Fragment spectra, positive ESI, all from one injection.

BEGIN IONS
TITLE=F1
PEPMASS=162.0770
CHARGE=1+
67.0296 14 C3H3N2+ (C4H5N3 lost)
80.0374 92 C4H4N2+•
80.0499 12 C5H6N+ (C2H2N4 lost)
81.0452 51 C4H5N2+ (C3H3N3 lost)
82.0530 9
93.0451 20 C5H5N2+ (C2H3N3 lost)
94.0403 10 C4H4N3+ (C3H4N2 lost)
94.0530 9
94.0655 9
120.0558 44 C6H6N3+ (CH2N2 lost)
121.0508 16 C5H5N4+ (C2H3N lost)
121.0592 28
121.0635 100 C6H7N3+•
121.0760 21
122.0587 16 C5H6N4+•
122.0669 12
122.0713 12 C6H8N3+ (CN2 lost)
122.0839 9
134.0712 9
135.0665 15 C6H7N4+ (HCN lost)
139.0739 10
162.0775 35 C7H8N5+ (precursor)
END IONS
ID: Ion formula probably C7H8N5+. (p = 0.81). tR 19.9 min.

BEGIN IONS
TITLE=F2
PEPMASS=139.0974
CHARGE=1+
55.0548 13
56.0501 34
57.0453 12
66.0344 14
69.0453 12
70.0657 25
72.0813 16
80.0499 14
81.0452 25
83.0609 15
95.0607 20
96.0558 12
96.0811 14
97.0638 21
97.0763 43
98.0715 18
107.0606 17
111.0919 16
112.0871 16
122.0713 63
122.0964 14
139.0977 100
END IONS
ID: Unassigned. tR 20.0 min.

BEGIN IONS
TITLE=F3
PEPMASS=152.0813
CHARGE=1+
56.0501 28 C3H6N+ (C4H4N2O lost)
68.0500 25 C4H6N+ (C3H4N2O lost)
69.0453 13 C3H5N2+ (C4H5NO lost)
70.0657 29 C4H8N+ (C3H2N2O lost)
81.0452 15 C4H5N2+ (C3H5NO lost)
83.0608 56 C4H7N2+ (C3H3NO lost)
88.0047 93
93.0451 14 C5H5N2+ (C2H5NO lost)
94.0655 14 C6H8N+ (CH2N2O lost)
95.0607 15 C5H7N2+ (C2H3NO lost)
97.0099 17
97.0764 68 C5H9N2+ (C2HNO lost)
109.0763 33 C6H9N2+ (HNCO lost)
110.0715 100 C5H8N3+ (C2H2O lost)
111.0205 49
111.0555 17 C5H7N2O+ (C2H3N lost)
111.0919 29
112.0826 13
115.9642 42
122.0714 44 C6H8N3+ (CH2O lost)
135.0916 14
152.0817 64 C7H10N3O+ (precursor)
END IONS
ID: Ion formula C7H10N3O+; adduct and structure open. This ion alone may not settle the call. (p = 0.93). tR 16.9 min.

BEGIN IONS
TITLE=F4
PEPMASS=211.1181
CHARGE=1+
55.0185 10 C3H3O+
56.0501 71 C3H6N+
68.0501 16 C4H6N+
70.0656 23 C4H8N+
71.0609 29 C3H7N2+
72.0450 10 C3H6NO+
81.0452 9 C4H5N2+
83.0609 28 C4H7N2+
85.0765 20 C4H9N2+
95.0607 18 C5H7N2+
97.0764 15 C5H9N2+
98.0716 14 C4H8N3+
110.0714 23 C5H8N3+
112.0871 100 C5H10N3+ (C4H5NO2 lost)
122.0713 38 C6H8N3+ (C3H7NO2 lost)
124.0870 44 C6H10N3+ (C3H5NO2 lost)
136.0869 14 C7H10N3+ (C2H5NO2 lost)
137.0822 11 C6H9N4+ (C3H6O2 lost)
143.0815 12 C6H11N2O2+ (C3H4N2 lost)
165.1132 19 C8H13N4+ (CH2O2 lost)
170.0922 23 C7H12N3O2+ (C2H3N lost)
211.1185 48 C9H15N4O2+ (precursor)
END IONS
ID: Ion formula C9H15N4O2+; adduct and structure open. This ion alone may not settle the call. (p = 0.95). tR 17.8 min.

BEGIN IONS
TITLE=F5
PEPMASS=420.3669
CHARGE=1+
57.0705 7 C4H9+
58.0393 5
71.0860 6 C5H11+
79.0549 5 C6H7+
89.0601 100
91.0546 14 C7H7+
93.0701 11 C7H9+
105.0701 15 C8H9+
107.0705 5 C4H11O3+
115.0543 6 C9H7+
121.0285 5
129.0700 7 C10H9+
133.0860 60
149.0233 10
162.1837 5
177.1124 11
195.1225 78 C8H19O5+
217.0464 12
217.0545 13
217.2168 6 C13H29O2+
343.7930 6
385.2617 7
END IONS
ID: Ion formula C23H50NO5+; adduct and structure open. This ion alone may not settle the call. (p = 0.95). tR 17.1 min.

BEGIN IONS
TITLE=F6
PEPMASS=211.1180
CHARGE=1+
55.0185 11 C3H3O+
56.0501 54 C3H6N+
59.0610 8 C2H7N2+
68.0500 19 C4H6N+
71.0609 23 C3H7N2+
81.0452 11 C4H5N2+
83.0608 24 C4H7N2+
85.0766 15 C4H9N2+
95.0608 24 C5H7N2+
98.0717 15 C4H8N3+
99.0556 9 C4H7N2O+
110.0716 12 C5H8N3+
112.0871 100 C5H10N3+ (C4H5NO2 lost)
122.0713 46 C6H8N3+ (C3H7NO2 lost)
124.0870 42 C6H10N3+ (C3H5NO2 lost)
136.0869 8 C7H10N3+ (C2H5NO2 lost)
140.0815 8 C6H10N3O+ (C3H5NO lost)
143.0814 11 C6H11N2O2+ (C3H4N2 lost)
165.1132 21 C8H13N4+ (CH2O2 lost)
170.0712 15
170.0922 20 C7H12N3O2+ (C2H3N lost)
211.1187 59 C9H15N4O2+ (precursor)
END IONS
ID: Ion formula C9H15N4O2+; adduct and structure open. This ion alone may not settle the call. (p = 0.90). tR 20.7 min.

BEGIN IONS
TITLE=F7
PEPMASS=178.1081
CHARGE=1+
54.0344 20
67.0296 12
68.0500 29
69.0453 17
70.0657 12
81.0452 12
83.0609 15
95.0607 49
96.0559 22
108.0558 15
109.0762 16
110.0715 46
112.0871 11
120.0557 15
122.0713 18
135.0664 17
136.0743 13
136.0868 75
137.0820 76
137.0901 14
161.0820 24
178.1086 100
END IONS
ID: Not annotated. tR 21.6 min.

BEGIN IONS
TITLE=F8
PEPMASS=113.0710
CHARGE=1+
54.0345 70 C3H4N+ (C2H5NO lost)
55.0184 9 C3H3O+ (C2H6N2 lost)
56.0501 5 C3H6N+ (C2H3NO lost)
57.0341 15 C3H5O+ (C2H4N2 lost)
60.0450 100 C2H6NO+ (C3H3N lost)
67.0185 9 C4H3O+ (CH6N2 lost)
67.0548 39
68.0500 46 C4H6N+ (CH3NO lost)
70.0294 27 C3H4NO+ (C2H5N lost)
70.0656 23 C4H8N+ (HNCO lost)
71.0497 18 C4H7O+ (CH2N2 lost)
71.0609 7 C3H7N2+ (C2H2O lost)
72.0450 22 C3H6NO+ (C2H3N lost)
85.0653 13
85.0766 32 C4H9N2+ (CO lost)
86.0605 8 C4H8NO+ (HCN lost)
95.0131 10
95.0495 11
96.0084 14
96.0448 17 C5H6NO+ (NH3 lost)
96.0813 5
113.0711 82 C5H9N2O+ (precursor)
END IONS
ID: Ion formula C5H9N2O+; adduct and structure open. (p = 0.99). tR 25.0 min.

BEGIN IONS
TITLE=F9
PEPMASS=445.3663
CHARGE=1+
55.0548 57 C4H7+
57.0704 79 C4H9+
67.0548 25 C5H7+
69.0704 100 C5H9+
71.0860 41 C5H11+
79.0547 34 C6H7+
81.0703 64 C6H9+
83.0860 55 C6H11+
85.1016 23 C6H13+
91.0545 30 C7H7+
93.0702 33 C7H9+
95.0858 40 C7H11+
97.1016 42 C7H13+
107.0858 21 C8H11+
109.0650 62 C7H9O+
123.0805 24 C8H11O+
137.0596 92 C8H9O2+
139.0751 57 C8H11O2+
151.0752 33 C9H11O2+
165.0909 29 C10H13O2+
216.9871 25
417.3714 22
END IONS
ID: Ion formula C29H49O3+; adduct and structure open. (p = 0.98). tR 20.1 min.

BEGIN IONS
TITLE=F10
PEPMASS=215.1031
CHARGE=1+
54.0344 17 C3H4N+
67.0296 25 C3H3N2+
81.0452 31 C4H5N2+
92.0372 35 C5H4N2+•
93.0451 19 C5H5N2+
105.0449 28 C6H5N2+
106.0401 20 C5H4N3+
120.0557 34 C6H6N3+ (C4H5N3 lost)
122.0714 15 C6H8N3+ (C4H3N3 lost)
132.0555 40 C7H6N3+ (C3H5N3 lost)
133.0508 22 C6H5N4+ (C4H6N2 lost)
133.0635 33 C7H7N3+•
134.0711 19 C7H8N3+ (C3H3N3 lost)
135.0663 23 C6H7N4+ (C4H4N2 lost)
146.0710 21 C8H8N3+ (C2H3N3 lost)
147.0662 39 C7H7N4+ (C3H4N2 lost)
173.0819 100 C9H9N4+ (CH2N2 lost)
174.0772 65 C8H8N5+ (C2H3N lost)
174.0898 27 C9H10N4+•
188.0927 32 C9H10N5+ (HCN lost)
200.0928 18
215.1039 98 C10H11N6+ (precursor)
END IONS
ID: Ion formula C10H11N6+; adduct and structure open. This ion alone may not settle the call. (p = 0.91). tR 21.8 min.

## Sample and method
Species: Arabidopsis thaliana
Acquired on: Q Exactive
Method: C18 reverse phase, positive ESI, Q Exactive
Time: 0 h after wounding
Extract: methanol-water (1:1)
Treatment: wounding
Material: leaves
Genotype: sulfotransferase 2a mutant
Setting: ambient light
Title: Athaliana WT mutant 0-6h positive mode
